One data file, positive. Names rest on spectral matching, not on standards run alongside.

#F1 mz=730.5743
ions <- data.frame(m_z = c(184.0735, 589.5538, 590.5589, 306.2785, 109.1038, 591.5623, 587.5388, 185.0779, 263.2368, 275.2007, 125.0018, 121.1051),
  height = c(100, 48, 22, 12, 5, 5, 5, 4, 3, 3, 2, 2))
Composition C41H81NO7P+; not identified further. Class: Glycerophospholipids. (p = 0.99). It comes off at 8.3 min.
Annotated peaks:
- 184.0735 C5H15NO4P+

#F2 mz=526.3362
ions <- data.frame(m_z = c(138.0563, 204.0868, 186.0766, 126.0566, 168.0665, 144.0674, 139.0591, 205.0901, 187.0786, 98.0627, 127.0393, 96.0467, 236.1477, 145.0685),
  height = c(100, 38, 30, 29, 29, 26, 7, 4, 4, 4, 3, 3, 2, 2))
Composition C28H48NO8+; not identified further. Class: Organooxygen compounds. (p = 0.98). It comes off at 4.9 min.
Annotated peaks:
- 126.0566 C6H8NO2+
- 138.0563 C7H8NO2+
- 144.0674 C6H10NO3+
- 168.0665 C8H10NO3+
- 186.0766 C8H12NO4+
- 204.0868 C8H14NO5+

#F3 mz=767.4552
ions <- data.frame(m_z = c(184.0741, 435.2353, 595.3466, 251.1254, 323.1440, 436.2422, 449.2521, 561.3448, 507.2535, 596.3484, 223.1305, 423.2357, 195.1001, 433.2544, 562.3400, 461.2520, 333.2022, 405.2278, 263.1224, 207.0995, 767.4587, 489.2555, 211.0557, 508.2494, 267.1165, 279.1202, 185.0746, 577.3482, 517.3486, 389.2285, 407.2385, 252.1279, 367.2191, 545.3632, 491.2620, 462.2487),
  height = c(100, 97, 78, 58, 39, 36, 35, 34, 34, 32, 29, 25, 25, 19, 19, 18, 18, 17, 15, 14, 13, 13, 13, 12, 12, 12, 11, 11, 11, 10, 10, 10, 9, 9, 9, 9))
No confident match or formula. It comes off at 7.2 min.

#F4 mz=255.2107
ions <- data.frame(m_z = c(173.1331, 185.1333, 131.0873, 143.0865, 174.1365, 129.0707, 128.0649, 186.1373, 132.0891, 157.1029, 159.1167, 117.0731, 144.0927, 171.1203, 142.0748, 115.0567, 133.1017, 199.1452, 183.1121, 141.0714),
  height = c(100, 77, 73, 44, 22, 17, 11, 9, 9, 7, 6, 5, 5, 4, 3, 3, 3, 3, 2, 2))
Composition C19H27+; not identified further. (p = 0.99). It comes off at 6.6 min.
Annotated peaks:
- 129.0707 C10H9+
- 131.0873 C10H11+
- 143.0865 C11H11+
- 157.1029 C12H13+
- 159.1167 C12H15+
- 173.1331 C13H17+
- 185.1333 C14H17+
Candidates, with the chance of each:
- 0.31 18-Norabieta-8,11,13-trien-4-ol, CC(C)c1ccc2c(c1)CCC1C(C)(O)CCCC21C as [M+H-H2O]+
- 0.06 CC1=CCCC2(C)c3ccc(C(C)C)cc3CCC12 as [M+H]+ (in silico)
- 0.04 CC1=CCC2(C)c3ccc(C(C)C)cc3CCC2C1 as [M+H]+
- 0.59 none of these

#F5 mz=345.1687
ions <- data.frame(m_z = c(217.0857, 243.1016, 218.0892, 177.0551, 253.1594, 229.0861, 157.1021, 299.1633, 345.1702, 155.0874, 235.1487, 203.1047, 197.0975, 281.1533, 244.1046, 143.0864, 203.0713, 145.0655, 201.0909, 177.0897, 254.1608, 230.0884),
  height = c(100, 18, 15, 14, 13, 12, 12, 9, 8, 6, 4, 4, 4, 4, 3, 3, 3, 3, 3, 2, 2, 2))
Ion C20H25O5+, likely [M+H]+ of C20H24O5; structure open. Class: Prenol lipids. (p = 0.98). It comes off at 4.5 min.
Annotated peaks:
- 155.0874 C12H11+
- 157.1021 C12H13+
- 177.0551 C10H9O3+
- 217.0857 C13H13O3+
- 229.0861 C14H13O3+
- 235.1487 C18H19+
- 243.1016 C15H15O3+
- 253.1594 C18H21O+
- 345.1702 C20H25O5+ precursor
Candidates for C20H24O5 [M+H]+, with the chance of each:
- 0.19 CC(C(=O)O)c1ccc2c(c1)C(=O)CC1C(C)(C(=O)O)CCCC21C (in silico)
- 0.05 CC1(C(=O)O)CCCC2(C)C3=C(CCC12)C(=O)C1=C(CC3)C(=O)OC1
- 0.76 none of these

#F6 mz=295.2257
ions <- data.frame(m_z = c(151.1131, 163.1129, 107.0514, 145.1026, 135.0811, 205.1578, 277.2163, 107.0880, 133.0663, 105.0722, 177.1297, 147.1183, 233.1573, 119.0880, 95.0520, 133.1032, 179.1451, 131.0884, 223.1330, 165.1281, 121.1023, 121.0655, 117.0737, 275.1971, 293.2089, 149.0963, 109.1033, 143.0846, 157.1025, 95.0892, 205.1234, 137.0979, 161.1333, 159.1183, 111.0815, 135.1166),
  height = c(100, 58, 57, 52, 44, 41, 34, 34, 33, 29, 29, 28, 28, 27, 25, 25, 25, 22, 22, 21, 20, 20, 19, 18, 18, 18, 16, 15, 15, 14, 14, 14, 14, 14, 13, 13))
Composition C18H31O3+; not identified further. (p = 1.00). It comes off at 5.1 min.
Annotated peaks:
- 111.0815 C7H11O+
- 121.0655 C8H9O+
- 121.1023 C9H13+
- 133.0663 C9H9O+
- 135.0811 C9H11O+
- 135.1166 C10H15+
- 145.1026 C11H13+
- 147.1183 C11H15+
- 149.0963 C10H13O+
- 151.1131 C10H15O+
- 157.1025 C12H13+
- 159.1183 C12H15+
- 161.1333 C12H17+
- 163.1129 C11H15O+
- 165.1281 C11H17O+
- 179.1451 C12H19O+
- 223.1330 C13H19O3+
- 277.2163 C18H29O2+

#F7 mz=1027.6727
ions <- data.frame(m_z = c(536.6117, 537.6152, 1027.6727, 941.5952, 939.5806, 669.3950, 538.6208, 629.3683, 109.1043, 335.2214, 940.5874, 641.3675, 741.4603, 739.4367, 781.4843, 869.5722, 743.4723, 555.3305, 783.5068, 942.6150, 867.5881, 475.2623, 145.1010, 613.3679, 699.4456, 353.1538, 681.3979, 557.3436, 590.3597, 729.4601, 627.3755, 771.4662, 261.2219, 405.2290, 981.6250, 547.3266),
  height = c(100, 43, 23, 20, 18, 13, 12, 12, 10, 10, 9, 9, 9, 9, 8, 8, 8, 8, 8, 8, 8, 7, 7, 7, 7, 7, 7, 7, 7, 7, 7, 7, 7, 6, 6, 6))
Unassigned. It comes off at 8.5 min.

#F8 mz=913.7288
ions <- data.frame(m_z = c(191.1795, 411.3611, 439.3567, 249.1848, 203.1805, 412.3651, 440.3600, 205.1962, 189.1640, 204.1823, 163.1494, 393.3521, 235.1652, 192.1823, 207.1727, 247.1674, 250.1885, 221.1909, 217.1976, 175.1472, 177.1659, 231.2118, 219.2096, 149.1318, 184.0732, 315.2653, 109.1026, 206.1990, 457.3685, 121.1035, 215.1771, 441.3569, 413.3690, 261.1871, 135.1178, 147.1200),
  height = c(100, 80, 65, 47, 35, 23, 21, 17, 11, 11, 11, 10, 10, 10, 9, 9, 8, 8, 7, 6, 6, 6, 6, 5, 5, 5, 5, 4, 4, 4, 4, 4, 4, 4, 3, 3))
Composition C60H97O6+; not identified further. (p = 0.96). It comes off at 7.2 min.
Annotated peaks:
- 109.1026 C8H13+
- 163.1494 C12H19+
- 189.1640 C14H21+
- 191.1795 C14H23+
- 203.1805 C15H23+
- 205.1962 C15H25+
- 217.1976 C16H25+
- 221.1909 C15H25O+
- 231.2118 C17H27+
- 249.1848 C16H25O2+
- 393.3521 C29H45+
- 439.3567 C30H47O2+
- 457.3685 C30H49O3+

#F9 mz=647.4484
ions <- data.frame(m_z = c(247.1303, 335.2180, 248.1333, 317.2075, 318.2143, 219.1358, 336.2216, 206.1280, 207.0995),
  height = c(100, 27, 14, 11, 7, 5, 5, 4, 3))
Composition C36H64NaO8+; not identified further. (p = 0.93). It comes off at 6.2 min.
Annotated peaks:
- 219.1358 C12H20NaO2+
- 247.1303 C13H20NaO3+

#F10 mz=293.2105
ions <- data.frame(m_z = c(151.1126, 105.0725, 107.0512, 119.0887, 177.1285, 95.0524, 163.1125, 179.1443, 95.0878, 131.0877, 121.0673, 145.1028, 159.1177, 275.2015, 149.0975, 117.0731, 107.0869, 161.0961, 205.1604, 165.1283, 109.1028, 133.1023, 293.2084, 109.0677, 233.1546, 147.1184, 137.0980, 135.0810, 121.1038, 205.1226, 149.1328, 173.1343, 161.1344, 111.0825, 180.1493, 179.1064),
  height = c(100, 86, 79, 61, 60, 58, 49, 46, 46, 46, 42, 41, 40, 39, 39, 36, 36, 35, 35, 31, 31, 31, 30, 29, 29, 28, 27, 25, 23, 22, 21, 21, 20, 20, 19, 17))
Composition C18H29O3+; not identified further. (p = 1.00). It comes off at 5.3 min.
Annotated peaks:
- 107.0869 C8H11+
- 109.1028 C8H13+
- 133.1023 C10H13+
- 135.0810 C9H11O+
- 145.1028 C11H13+
- 147.1184 C11H15+
- 149.0975 C10H13O+
- 149.1328 C11H17+
- 151.1126 C10H15O+
- 159.1177 C12H15+
- 161.0961 C11H13O+
- 161.1344 C12H17+
- 163.1125 C11H15O+
- 165.1283 C11H17O+
- 173.1343 C13H17+
- 177.1285 C12H17O+
- 179.1064 C11H15O2+
- 179.1443 C12H19O+
- 205.1226 C13H17O2+
- 205.1604 C14H21O+
- 233.1546 C15H21O2+
- 275.2015 C18H27O2+

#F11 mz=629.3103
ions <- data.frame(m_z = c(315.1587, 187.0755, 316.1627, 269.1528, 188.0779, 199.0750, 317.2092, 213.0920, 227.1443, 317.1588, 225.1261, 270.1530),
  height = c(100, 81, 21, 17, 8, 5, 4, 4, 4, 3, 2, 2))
Composition C38H45O8+; not identified further. Class: Prenol lipids. (p = 0.94). It comes off at 4.7 min.
Annotated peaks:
- 187.0755 C12H11O2+
- 199.0750 C13H11O2+
- 315.1587 C19H23O4+

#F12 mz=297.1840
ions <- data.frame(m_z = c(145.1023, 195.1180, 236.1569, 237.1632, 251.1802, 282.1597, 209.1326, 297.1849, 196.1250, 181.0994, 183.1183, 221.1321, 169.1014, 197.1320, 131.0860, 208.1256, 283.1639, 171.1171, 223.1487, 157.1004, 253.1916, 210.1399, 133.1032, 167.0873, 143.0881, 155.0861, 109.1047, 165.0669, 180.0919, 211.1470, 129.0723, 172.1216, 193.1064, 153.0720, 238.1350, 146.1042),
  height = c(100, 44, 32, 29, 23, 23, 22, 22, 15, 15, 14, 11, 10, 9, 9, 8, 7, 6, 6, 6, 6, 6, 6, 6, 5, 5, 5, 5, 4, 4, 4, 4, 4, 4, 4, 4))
Composition C20H25O2+; not identified further. (p = 1.00). It comes off at 4.5 min.
Annotated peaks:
- 131.0860 C10H11+
- 145.1023 C11H13+
- 155.0861 C12H11+
- 167.0873 C13H11+
- 169.1014 C13H13+
- 171.1171 C13H15+
- 183.1183 C14H15+
- 195.1180 C15H15+
- 196.1250 C15H16+•
- 209.1326 C16H17+
- 221.1321 C17H17+
- 223.1487 C17H19+
- 236.1569 C18H20+•
- 251.1802 C19H23+
- 297.1849 C20H25O2+ precursor

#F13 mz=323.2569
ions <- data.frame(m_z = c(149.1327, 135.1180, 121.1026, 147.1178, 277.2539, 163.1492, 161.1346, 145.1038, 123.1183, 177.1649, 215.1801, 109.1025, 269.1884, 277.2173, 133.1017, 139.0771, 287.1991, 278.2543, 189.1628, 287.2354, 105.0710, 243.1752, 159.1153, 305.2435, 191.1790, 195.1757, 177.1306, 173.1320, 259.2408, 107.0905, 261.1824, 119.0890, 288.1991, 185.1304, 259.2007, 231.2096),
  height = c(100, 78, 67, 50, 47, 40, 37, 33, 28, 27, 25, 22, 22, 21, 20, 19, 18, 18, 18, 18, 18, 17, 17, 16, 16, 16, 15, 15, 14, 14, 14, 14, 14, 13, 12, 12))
Composition C20H35O3+; not identified further. (p = 1.00). It comes off at 4.4 min.
Annotated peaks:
- 105.0710 C8H9+
- 109.1025 C8H13+
- 121.1026 C9H13+
- 123.1183 C9H15+
- 133.1017 C10H13+
- 135.1180 C10H15+
- 139.0771 C8H11O2+
- 147.1178 C11H15+
- 149.1327 C11H17+
- 163.1492 C12H19+
- 177.1649 C13H21+
- 195.1757 C13H23O+
- 243.1752 C17H23O+
- 277.2173 C18H29O2+
- 277.2539 C19H33O+

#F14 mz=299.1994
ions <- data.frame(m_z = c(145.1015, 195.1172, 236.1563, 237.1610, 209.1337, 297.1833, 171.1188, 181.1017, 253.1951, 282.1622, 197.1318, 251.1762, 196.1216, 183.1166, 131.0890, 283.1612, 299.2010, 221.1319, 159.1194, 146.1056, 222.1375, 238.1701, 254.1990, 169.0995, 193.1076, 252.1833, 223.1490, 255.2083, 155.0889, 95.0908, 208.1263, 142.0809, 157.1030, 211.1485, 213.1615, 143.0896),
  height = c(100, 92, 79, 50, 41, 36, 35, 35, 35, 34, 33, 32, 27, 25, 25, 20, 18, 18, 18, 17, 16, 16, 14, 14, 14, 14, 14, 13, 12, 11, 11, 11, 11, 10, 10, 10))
Composition C20H27O2+; not identified further. (p = 1.00). It comes off at 4.5 min.
Annotated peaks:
- 145.1015 C11H13+
- 157.1030 C12H13+
- 171.1188 C13H15+
- 181.1017 C14H13+
- 183.1166 C14H15+
- 195.1172 C15H15+
- 208.1263 C16H16+•
- 209.1337 C16H17+
- 211.1485 C16H19+
- 223.1490 C17H19+
- 236.1563 C18H20+•
- 253.1951 C19H25+
- 299.2010 C20H27O2+ precursor

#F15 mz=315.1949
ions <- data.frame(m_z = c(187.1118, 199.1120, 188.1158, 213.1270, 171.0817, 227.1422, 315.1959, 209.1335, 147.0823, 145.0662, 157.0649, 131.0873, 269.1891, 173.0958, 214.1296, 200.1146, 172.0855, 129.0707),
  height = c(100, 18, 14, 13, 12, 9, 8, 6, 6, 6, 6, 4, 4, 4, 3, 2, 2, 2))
Neutral formula C20H26O3 ([M+H]+); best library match 1,4a-dimethyl-9-oxo-7-propan-2-yl-3,4,10,10a-tetrahydro-2H-phenanthrene-1-carboxylic acid, SMILES CC(C)c1ccc2c(c1)C(=O)CC1C(C)(C(=O)O)CCCC21C. Belongs to Lipids and lipid-like molecules > Prenol lipids. It comes off at 5.8 min.
Annotated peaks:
- 129.0707 C10H9+
- 131.0873 C10H11+
- 145.0662 C10H9O+
- 147.0823 C10H11O+
- 157.0649 C11H9O+
- 171.0817 C12H11O+
- 187.1118 C13H15O+
- 199.1120 C14H15O+
- 209.1335 C16H17+
- 213.1270 C15H17O+
- 315.1959 C20H27O3+ precursor

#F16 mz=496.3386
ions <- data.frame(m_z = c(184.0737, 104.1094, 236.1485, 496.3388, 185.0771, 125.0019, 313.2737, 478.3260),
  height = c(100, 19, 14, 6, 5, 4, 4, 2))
Composition C24H51NO7P+; not identified further. Class: Glycerophospholipids. (p = 0.99). It comes off at 6.0 min.
Annotated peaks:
- 184.0737 C5H15NO4P+
- 496.3388 C24H51NO7P+ precursor

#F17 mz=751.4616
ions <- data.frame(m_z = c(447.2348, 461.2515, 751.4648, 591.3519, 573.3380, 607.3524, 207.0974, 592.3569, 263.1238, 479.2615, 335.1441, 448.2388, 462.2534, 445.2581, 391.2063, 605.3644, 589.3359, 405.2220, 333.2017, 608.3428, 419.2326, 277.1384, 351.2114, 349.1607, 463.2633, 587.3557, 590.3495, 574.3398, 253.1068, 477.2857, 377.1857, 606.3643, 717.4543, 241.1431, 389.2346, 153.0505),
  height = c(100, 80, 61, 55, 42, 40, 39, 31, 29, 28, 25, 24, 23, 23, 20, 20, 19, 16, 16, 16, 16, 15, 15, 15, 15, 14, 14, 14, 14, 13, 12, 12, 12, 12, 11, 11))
Unknown. It comes off at 6.7 min.

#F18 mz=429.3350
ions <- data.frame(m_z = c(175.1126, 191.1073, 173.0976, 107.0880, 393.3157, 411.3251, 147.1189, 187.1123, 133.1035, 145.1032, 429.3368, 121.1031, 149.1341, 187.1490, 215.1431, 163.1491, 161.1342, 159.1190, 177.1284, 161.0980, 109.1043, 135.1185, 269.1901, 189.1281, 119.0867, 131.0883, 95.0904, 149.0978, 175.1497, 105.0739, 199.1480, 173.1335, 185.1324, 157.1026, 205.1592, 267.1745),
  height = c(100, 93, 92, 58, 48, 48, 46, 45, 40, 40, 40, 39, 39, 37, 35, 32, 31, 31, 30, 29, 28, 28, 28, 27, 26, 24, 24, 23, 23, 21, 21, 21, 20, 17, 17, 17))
Ion C28H45O3+, likely [M+H]+ of C28H44O3; structure open. Class: Steroids and steroid derivatives. (p = 0.77). It comes off at 8.1 min.
Annotated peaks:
- 119.0867 C9H11+
- 135.1185 C10H15+
- 149.0978 C10H13O+
- 149.1341 C11H17+
- 157.1026 C12H13+
- 161.0980 C11H13O+
- 161.1342 C12H17+
- 163.1491 C12H19+
- 173.0976 C12H13O+
- 173.1335 C13H17+
- 175.1126 C12H15O+
- 175.1497 C13H19+
- 177.1284 C12H17O+
- 185.1324 C14H17+
- 187.1123 C13H15O+
- 187.1490 C14H19+
- 189.1281 C13H17O+
- 191.1073 C12H15O2+
- 199.1480 C15H19+
- 205.1592 C14H21O+
- 215.1431 C15H19O+
- 269.1901 C19H25O+
- 393.3157 C28H41O+
- 411.3251 C28H43O2+
- 429.3368 C28H45O3+ precursor
Candidates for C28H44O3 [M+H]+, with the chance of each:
- 0.31 Ergosterol peroxide, CC(C)C(C)C=CC(C)C1CCC2C1(C)CCC1C23C=CC2(CC(O)CCC12C)OO3
- 0.09 CC(C)CC=CC(C)C1CCC2C1(C)CCC1C23C=CC2(CC(C)(O)CCC12C)OO3
- 0.04 CC(C)C(C)C=CC(C)C1CCC2(C)C1CCC1C3(C)CCC(O)CC34C=CC12OO4
- 0.56 none of these

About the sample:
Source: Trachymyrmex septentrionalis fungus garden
Instrument: maXis
Sample: time: day 4; material: fungus garden; treatment: untreated (dry); extract: dichloromethane:methanol 2:1
Dataset: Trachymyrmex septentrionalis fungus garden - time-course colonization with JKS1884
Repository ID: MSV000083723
